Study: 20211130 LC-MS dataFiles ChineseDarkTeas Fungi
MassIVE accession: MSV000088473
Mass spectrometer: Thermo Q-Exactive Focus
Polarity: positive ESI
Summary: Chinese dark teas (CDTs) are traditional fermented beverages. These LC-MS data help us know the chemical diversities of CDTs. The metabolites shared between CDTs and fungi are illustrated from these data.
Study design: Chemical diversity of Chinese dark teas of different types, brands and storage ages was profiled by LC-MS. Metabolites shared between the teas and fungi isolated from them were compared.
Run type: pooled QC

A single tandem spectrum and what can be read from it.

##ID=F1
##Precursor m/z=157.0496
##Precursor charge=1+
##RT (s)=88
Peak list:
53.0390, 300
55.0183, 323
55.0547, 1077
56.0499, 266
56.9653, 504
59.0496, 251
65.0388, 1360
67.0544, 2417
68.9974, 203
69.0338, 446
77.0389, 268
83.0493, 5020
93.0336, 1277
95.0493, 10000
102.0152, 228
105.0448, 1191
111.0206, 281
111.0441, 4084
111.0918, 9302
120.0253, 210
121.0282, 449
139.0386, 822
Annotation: Composition C7H9O4+; not identified further. May be an in-source fragment.
Peaks: 139.0386: C7H7O3+ loss of H2O | 121.0282: C7H5O2+ loss of 2 H2O | 111.0441: C6H7O2+ loss of CH2O2 | 95.0493: C6H7O+ loss of CH2O3 | 93.0336: C6H5O+ loss of CH2O2 + H2O | 83.0493: C5H7O+ loss of C2H2O3 | 69.0338: C4H5O+ loss of C3H4O3 | 67.0544: C5H7+ loss of C2H2O4 | 65.0388: C5H5+ loss of C2H4O4 | 55.0547: C4H7+
